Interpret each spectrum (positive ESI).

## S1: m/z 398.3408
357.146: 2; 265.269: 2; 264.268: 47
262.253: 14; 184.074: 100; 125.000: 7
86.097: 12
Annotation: Unassigned. Eluted at 627 s.

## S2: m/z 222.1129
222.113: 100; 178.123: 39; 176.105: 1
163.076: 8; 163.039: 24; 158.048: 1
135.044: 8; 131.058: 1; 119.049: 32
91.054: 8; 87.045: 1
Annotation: C12H16NO3+; most likely C12H15NO3 as [M+H]+. No structure assigned. (p = 0.85). Eluted at 539 s.
Annotated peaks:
  m/z 91.054 C7H7+
  m/z 119.049 C8H7O+
  m/z 135.044 C8H7O2+ loss of C4H9NO
  m/z 163.039 C9H7O3+ loss of C3H9N
  m/z 163.076 C10H11O2+ loss of C2H5NO
  m/z 178.123 C11H16NO+ loss of CO2
  m/z 222.113 C12H16NO3+ (precursor)

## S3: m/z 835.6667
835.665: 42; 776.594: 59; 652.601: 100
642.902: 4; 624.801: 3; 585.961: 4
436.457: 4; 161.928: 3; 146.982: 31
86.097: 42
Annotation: Lipid SM 42:2;O2 (C47H93N2O6P, [M+Na]+); chains and positions are not fixed. (p = 0.96). Eluted at 623 s.
Annotated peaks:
  m/z 86.097 C5H12N+
  m/z 776.594 C44H84NNaO6P+ loss of C3H9N
  m/z 835.665 C47H93N2NaO6P+ (precursor)

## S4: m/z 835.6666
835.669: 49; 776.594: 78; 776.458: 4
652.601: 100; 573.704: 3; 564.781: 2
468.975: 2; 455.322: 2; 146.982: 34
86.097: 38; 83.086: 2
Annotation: Lipid SM 42:2;O2 (C47H93N2O6P, [M+Na]+); chains and positions are not fixed. (p = 0.96). Eluted at 635 s.
Annotated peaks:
  m/z 86.097 C5H12N+
  m/z 776.594 C44H84NNaO6P+ loss of C3H9N
  m/z 835.669 C47H93N2NaO6P+ (precursor)

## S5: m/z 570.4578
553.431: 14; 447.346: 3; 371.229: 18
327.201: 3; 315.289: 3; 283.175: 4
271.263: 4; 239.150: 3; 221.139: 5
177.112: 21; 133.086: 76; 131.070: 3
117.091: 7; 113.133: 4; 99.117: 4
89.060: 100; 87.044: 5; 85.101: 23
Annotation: Level 3: related to the [M+NH4]+ ion of Polidocanol, CCCCCCCCCCCCOCCOCCOCCOCCOCCOCCOCCOCCOCCO, with -CH2O (-30.0106 Da). 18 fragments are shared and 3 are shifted. So [M+NH4]+ of C29H60O9. The scaffold is a hypothesis. Eluted at 654 s.
Annotated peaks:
  m/z 85.101 C6H13+
  m/z 87.044 C4H7O2+
  m/z 89.060 C4H9O2+
  m/z 99.117 C7H15+
  m/z 113.133 C8H17+
  m/z 117.091 C6H13O2+
  m/z 131.070 C6H11O3+
  m/z 133.086 C6H13O3+
  m/z 177.112 C8H17O4+
  m/z 221.139 C10H21O5+
  m/z 239.150 C10H23O6+
  m/z 271.263 C17H35O2+
  m/z 283.175 C12H27O7+
  m/z 327.201 C14H31O8+
  m/z 371.229 C16H35O9+
  m/z 553.431 C29H61O9+ loss of NH3

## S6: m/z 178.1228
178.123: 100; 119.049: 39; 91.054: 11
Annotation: The ion is C11H16NO+. (p = 0.94). Eluted at 535 s.
Annotated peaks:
  m/z 91.054 C7H7+ loss of C4H9NO
  m/z 119.049 C8H7O+ loss of C3H9N
  m/z 178.123 C11H16NO+ (precursor)

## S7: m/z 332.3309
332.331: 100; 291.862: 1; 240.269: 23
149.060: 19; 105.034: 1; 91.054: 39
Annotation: The ion is C23H42N+. (p = 1.00). Eluted at 642 s.
Annotated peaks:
  m/z 91.054 C7H7+
  m/z 240.269 C16H34N+ loss of C7H8
  m/z 332.331 C23H42N+ (precursor)

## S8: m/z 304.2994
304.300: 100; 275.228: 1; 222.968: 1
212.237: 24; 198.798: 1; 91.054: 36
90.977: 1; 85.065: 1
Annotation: [M]+ of C21H38N: Benzododecinium, CCCCCCCCCCCC[N+](C)(C)Cc1ccccc1, or an isomer much like it. (p = 0.97). Eluted at 618 s.
Possible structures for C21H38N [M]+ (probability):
  Benzododecinium, CCCCCCCCCCCC[N+](C)(C)Cc1ccccc1: 0.97
  none of these: 0.03
Annotated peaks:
  m/z 91.054 C7H7+
  m/z 212.237 C14H30N+ loss of C7H8
  m/z 304.300 C21H38N+ (precursor)

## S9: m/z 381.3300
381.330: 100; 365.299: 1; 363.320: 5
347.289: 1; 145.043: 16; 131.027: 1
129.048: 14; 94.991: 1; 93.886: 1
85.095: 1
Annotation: No confident match or formula. Eluted at 611 s.

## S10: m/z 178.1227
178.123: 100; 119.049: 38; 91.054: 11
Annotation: The ion is C11H16NO+. (p = 1.00). Eluted at 644 s.
Possible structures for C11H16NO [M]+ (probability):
  trimethyl(phenacyl)azanium, C[N+](C)(C)CC(=O)c1ccccc1: 0.15
  (2-formylphenyl)methyl-trimethylazanium, C[N+](C)(C)Cc1ccccc1C=O: 0.05
  none of these: 0.80
Annotated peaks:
  m/z 91.054 C7H7+ loss of C4H9NO
  m/z 119.049 C8H7O+ loss of C3H9N
  m/z 178.123 C11H16NO+ (precursor)

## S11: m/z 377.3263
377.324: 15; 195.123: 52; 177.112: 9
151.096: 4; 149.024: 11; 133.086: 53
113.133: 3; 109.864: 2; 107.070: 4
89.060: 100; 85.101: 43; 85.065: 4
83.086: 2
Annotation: C21H45O5+; most likely C21H44O5 as [M+H]+. No structure assigned. (p = 0.98). Eluted at 653 s.
Possible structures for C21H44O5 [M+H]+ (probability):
  2-[2-[2-(2-tridecoxyethoxy)ethoxy]ethoxy]ethanol, CCCCCCCCCCCCCOCCOCCOCCOCCO: 0.43
  2-[2-[2-[2-(11-methyldodecoxy)ethoxy]ethoxy]ethoxy]ethanol, CC(C)CCCCCCCCCCOCCOCCOCCOCCO: 0.05
  none of these: 0.52
Annotated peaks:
  m/z 85.101 C6H13+
  m/z 151.096 C6H15O4+
  m/z 195.123 C8H19O5+
  m/z 377.324 C21H45O5+ (precursor)

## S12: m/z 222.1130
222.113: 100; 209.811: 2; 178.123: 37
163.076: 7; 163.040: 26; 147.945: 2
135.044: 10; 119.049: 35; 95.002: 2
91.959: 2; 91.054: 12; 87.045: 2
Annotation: The ion is C12H16NO3+. (p = 1.00). Eluted at 560 s.
Annotated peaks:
  m/z 87.045 C4H7O2+
  m/z 91.054 C7H7+
  m/z 119.049 C8H7O+
  m/z 135.044 C8H7O2+ loss of C4H9NO
  m/z 163.040 C9H7O3+ loss of C3H9N
  m/z 163.076 C10H11O2+ loss of C2H5NO
  m/z 178.123 C11H16NO+ loss of CO2
  m/z 222.113 C12H16NO3+ (precursor)

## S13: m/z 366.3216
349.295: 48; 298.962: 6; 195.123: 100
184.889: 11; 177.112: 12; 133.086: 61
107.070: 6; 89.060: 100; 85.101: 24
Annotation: C19H44NO5+; most likely C19H40O5 as [M+NH4]+. No structure assigned. (p = 0.99). Eluted at 642 s.
Possible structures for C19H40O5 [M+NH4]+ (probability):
  2-[2-[2-(2-undecoxyethoxy)ethoxy]ethoxy]ethanol, CCCCCCCCCCCOCCOCCOCCOCCO: 0.49
  none of these: 0.51
Annotated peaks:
  m/z 85.101 C6H13+
  m/z 107.070 C4H11O3+
  m/z 195.123 C8H19O5+
  m/z 349.295 C19H41O5+ loss of NH3

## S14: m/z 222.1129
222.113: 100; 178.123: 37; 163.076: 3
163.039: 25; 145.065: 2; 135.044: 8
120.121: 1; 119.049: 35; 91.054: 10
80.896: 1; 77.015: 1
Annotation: The ion is C12H16NO3+. (p = 1.00). Eluted at 544 s.
Annotated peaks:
  m/z 91.054 C7H7+
  m/z 119.049 C8H7O+
  m/z 135.044 C8H7O2+ loss of C4H9NO
  m/z 145.065 C10H9O+ loss of C2H7NO2
  m/z 163.039 C9H7O3+ loss of C3H9N
  m/z 163.076 C10H11O2+ loss of C2H5NO
  m/z 178.123 C11H16NO+ loss of CO2
  m/z 222.113 C12H16NO3+ (precursor)

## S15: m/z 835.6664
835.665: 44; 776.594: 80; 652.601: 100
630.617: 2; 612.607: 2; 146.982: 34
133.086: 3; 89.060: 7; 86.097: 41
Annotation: Lipid SM 42:2;O2 (C47H93N2O6P, [M+Na]+); chains and positions are not fixed. (p = 0.96). Eluted at 641 s.
Annotated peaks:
  m/z 86.097 C5H12N+
  m/z 146.982 C2H5NaO4P+
  m/z 776.594 C44H84NNaO6P+ loss of C3H9N
  m/z 835.665 C47H93N2NaO6P+ (precursor)

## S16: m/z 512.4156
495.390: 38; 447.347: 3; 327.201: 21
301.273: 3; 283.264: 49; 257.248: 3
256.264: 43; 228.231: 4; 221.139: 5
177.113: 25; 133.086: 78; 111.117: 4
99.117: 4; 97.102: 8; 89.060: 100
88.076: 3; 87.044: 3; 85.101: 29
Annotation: The ion is C26H58NO8+. (p = 0.99). Eluted at 636 s.
Annotated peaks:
  m/z 85.101 C6H13+
  m/z 89.060 C4H9O2+
  m/z 97.102 C7H13+
  m/z 99.117 C7H15+
  m/z 133.086 C6H13O3+
  m/z 177.113 C8H17O4+
  m/z 221.139 C10H21O5+
  m/z 228.231 C14H30NO+
  m/z 256.264 C16H34NO+
  m/z 327.201 C14H31O8+
  m/z 495.390 C26H55O8+ loss of NH3

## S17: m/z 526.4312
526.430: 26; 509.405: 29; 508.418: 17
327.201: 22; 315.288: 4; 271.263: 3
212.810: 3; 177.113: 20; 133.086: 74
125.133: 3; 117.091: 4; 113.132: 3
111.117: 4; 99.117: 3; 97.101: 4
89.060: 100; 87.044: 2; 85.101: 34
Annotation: C27H60NO8+; most likely C27H56O8 as [M+NH4]+. No structure assigned. (p = 0.95). Eluted at 646 s.
Possible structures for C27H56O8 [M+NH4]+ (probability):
  CCCCCCCCCCCCCOCCOCCOCCOCCOCCOCCOCCO: 0.19
  CCCCCCCCCCCC(C)OCCOCCOCCOCCOCCOCCOCCO (in silico): 0.10
  none of these: 0.71
Annotated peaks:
  m/z 85.101 C6H13+
  m/z 111.117 C8H15+
  m/z 327.201 C14H31O8+
  m/z 508.418 C27H58NO7+ loss of H2O
  m/z 509.405 C27H57O8+ loss of NH3
  m/z 526.430 C27H60NO8+ (precursor)

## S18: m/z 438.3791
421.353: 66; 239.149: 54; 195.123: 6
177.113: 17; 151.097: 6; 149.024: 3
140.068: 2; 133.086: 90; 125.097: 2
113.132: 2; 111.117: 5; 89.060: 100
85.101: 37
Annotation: C23H52NO6+; most likely C23H48O6 as [M+NH4]+. No structure assigned. (p = 0.98). Eluted at 648 s.
Possible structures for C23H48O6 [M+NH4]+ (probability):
  2-[2-[2-[2-(2-tridecoxyethoxy)ethoxy]ethoxy]ethoxy]ethanol, CCCCCCCCCCCCCOCCOCCOCCOCCOCCO: 0.30
  none of these: 0.70
Annotated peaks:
  m/z 85.101 C6H13+
  m/z 111.117 C8H15+
  m/z 151.097 C6H15O4+
  m/z 195.123 C8H19O5+
  m/z 239.149 C10H23O6+
  m/z 421.353 C23H49O6+ loss of NH3

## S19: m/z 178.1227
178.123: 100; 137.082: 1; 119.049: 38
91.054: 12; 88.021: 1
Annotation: The ion is C11H16NO+. (p = 1.00). Eluted at 650 s.
Possible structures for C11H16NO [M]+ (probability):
  [(E)-2-(4-hydroxyphenyl)ethenyl]-trimethylazanium, C[N+](C)(C)C=Cc1ccc(O)cc1: 0.12
  trimethyl(phenacyl)azanium, C[N+](C)(C)CC(=O)c1ccccc1: 0.10
  trimethyl-(4-methylbenzoyl)azanium, Cc1ccc(C(=O)[N+](C)(C)C)cc1: 0.06
  (2-formylphenyl)methyl-trimethylazanium, C[N+](C)(C)Cc1ccccc1C=O: 0.05
  none of these: 0.67
Annotated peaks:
  m/z 91.054 C7H7+ loss of C4H9NO
  m/z 119.049 C8H7O+ loss of C3H9N
  m/z 178.123 C11H16NO+ (precursor)

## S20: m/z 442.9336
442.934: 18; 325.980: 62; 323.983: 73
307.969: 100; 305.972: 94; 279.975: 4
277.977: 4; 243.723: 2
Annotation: Unassigned. Eluted at 657 s.

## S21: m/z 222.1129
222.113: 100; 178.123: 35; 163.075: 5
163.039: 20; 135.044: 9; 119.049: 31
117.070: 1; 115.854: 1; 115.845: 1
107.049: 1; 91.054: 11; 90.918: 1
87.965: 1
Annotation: The ion is C12H16NO3+. (p = 1.00). Eluted at 533 s.
Annotated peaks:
  m/z 91.054 C7H7+
  m/z 117.070 C9H9+
  m/z 119.049 C8H7O+
  m/z 135.044 C8H7O2+ loss of C4H9NO
  m/z 163.039 C9H7O3+ loss of C3H9N
  m/z 163.075 C10H11O2+ loss of C2H5NO
  m/z 178.123 C11H16NO+ loss of CO2
  m/z 222.113 C12H16NO3+ (precursor)

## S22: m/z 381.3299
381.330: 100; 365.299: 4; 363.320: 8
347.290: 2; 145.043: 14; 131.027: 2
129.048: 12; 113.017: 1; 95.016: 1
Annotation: No confident match or formula. Eluted at 622 s.

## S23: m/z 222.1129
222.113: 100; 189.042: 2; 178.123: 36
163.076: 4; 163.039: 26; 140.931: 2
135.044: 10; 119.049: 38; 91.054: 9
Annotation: The ion is C12H16NO3+. (p = 1.00). Eluted at 549 s.
Annotated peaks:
  m/z 91.054 C7H7+
  m/z 119.049 C8H7O+
  m/z 135.044 C8H7O2+ loss of C4H9NO
  m/z 163.039 C9H7O3+ loss of C3H9N
  m/z 163.076 C10H11O2+ loss of C2H5NO
  m/z 178.123 C11H16NO+ loss of CO2
  m/z 222.113 C12H16NO3+ (precursor)

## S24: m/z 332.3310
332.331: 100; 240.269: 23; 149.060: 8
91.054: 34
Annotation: The ion is C23H42N+. (p = 1.00). Eluted at 628 s.
Annotated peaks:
  m/z 91.054 C7H7+
  m/z 240.269 C16H34N+ loss of C7H8
  m/z 332.331 C23H42N+ (precursor)

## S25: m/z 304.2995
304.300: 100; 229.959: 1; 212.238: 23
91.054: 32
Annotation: The ion is C21H38N+. (p = 1.00). Eluted at 624 s.
Annotated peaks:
  m/z 91.054 C7H7+
  m/z 212.238 C14H30N+ loss of C7H8
  m/z 304.300 C21H38N+ (precursor)

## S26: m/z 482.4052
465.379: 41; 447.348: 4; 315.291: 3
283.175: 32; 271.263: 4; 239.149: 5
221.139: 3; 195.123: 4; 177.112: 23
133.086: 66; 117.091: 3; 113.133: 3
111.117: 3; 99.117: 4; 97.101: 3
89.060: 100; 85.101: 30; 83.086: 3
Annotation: C25H56NO7+; most likely C25H52O7 as [M+NH4]+. No structure assigned. (p = 0.99). Eluted at 650 s.
Possible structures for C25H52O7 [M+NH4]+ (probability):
  CCCCCCCCCCCCCOCCOCCOCCOCCOCCOCCO: 0.30
  CC(C)CCCCCCCCCCOCCOCCOCCOCCOCCOCCO: 0.09
  none of these: 0.61
Annotated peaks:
  m/z 85.101 C6H13+
  m/z 239.149 C10H23O6+
  m/z 283.175 C12H27O7+
  m/z 465.379 C25H53O7+ loss of NH3

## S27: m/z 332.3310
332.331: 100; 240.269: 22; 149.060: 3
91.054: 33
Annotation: The ion is C23H42N+. (p = 1.00). Eluted at 622 s.
Annotated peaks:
  m/z 91.054 C7H7+
  m/z 240.269 C16H34N+ loss of C7H8
  m/z 332.331 C23H42N+ (precursor)

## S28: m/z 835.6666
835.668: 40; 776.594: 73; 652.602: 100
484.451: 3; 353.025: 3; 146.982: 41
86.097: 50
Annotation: Lipid SM 42:2;O2 (C47H93N2O6P, [M+Na]+); chains and positions are not fixed. (p = 0.96). Eluted at 629 s.
Annotated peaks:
  m/z 86.097 C5H12N+
  m/z 776.594 C44H84NNaO6P+ loss of C3H9N
  m/z 835.668 C47H93N2NaO6P+ (precursor)

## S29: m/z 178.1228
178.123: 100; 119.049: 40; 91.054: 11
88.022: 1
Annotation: The ion is C11H16NO+. (p = 1.00). Eluted at 588 s.
Possible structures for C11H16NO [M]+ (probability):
  trimethyl(phenacyl)azanium, C[N+](C)(C)CC(=O)c1ccccc1: 0.15
  (2-formylphenyl)methyl-trimethylazanium, C[N+](C)(C)Cc1ccccc1C=O: 0.05
  none of these: 0.80
Annotated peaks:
  m/z 91.054 C7H7+ loss of C4H9NO
  m/z 119.049 C8H7O+ loss of C3H9N
  m/z 178.123 C11H16NO+ (precursor)

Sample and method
MS platform: Q-Exactive
Run details: run type: blank; method: Q-Exactive LC-MS/MS
Title: DOM Scripps Pier - 02162016
Keywords: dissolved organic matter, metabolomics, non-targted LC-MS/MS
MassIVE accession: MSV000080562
